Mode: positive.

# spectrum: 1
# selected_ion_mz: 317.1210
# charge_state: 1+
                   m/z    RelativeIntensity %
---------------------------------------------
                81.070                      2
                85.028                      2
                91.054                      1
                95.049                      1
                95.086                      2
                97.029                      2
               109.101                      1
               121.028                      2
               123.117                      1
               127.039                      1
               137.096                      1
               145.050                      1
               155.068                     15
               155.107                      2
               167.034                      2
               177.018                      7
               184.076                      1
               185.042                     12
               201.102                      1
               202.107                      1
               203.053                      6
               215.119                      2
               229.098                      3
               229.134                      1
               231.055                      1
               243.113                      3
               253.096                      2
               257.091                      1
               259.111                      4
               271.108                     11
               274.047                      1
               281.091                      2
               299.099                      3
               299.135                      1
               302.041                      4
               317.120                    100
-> C12H22NaO8+; most likely C12H22O8 as [M+Na]+. No structure assigned. tR 8.1 min.
Peak assignments: 317.120 C12H22NaO8+ (precursor) | 203.053 C6H12NaO6+ | 185.042 C6H10NaO5+ | 167.034 C8H7O4+ | 155.107 C9H15O2+ | 155.068 C6H12NaO3+ | 145.050 C6H9O4+ | 137.096 C9H13O+ | 127.039 C6H7O3+ | 123.117 C9H15+ | 121.028 C7H5O2+ | 109.101 C8H13+ | 97.029 C5H5O2+ | 95.086 C7H11+ | 95.049 C6H7O+ | 91.054 C7H7+ | 85.028 C4H5O2+ | 81.070 C6H9+

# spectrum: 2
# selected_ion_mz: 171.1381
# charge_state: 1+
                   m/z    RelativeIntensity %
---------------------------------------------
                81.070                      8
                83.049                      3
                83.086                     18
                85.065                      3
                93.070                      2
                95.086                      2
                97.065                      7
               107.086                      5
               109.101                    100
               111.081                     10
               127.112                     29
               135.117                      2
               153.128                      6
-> The ion is C10H19O2+. Likely class: Lactones. tR 8.1 min.
Peak assignments: 153.128 C10H17O+ loss of H2O | 127.112 C8H15O+ loss of C2H4O | 111.081 C7H11O+ loss of C3H8O | 109.101 C8H13+ loss of C2H6O2 | 107.086 C8H11+ loss of C2H8O2 | 97.065 C6H9O+ loss of C4H10O | 83.086 C6H11+ loss of C4H8O2 | 81.070 C6H9+ loss of C4H10O2

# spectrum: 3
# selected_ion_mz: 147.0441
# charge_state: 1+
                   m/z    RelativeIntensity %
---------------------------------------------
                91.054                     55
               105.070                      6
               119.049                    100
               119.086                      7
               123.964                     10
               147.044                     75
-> The ion is C9H7O2+. May be an in-source fragment. tR 8.2 min.
Peak assignments: 147.044 C9H7O2+ (precursor) | 119.049 C8H7O+ loss of CO | 91.054 C7H7+ loss of C2O2

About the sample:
Source: Solanum lycopersicum
Instrument: Q Exactive
Study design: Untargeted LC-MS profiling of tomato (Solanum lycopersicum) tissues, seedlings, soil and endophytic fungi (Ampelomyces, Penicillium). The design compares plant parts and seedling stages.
Sample metadata: material: Seedling; extract: methanol-water (1:1); time: 2 days post planting; method: Scherzo column, positive ESI, Q Exactive
Study: Tomato Endophyte Positive Mode
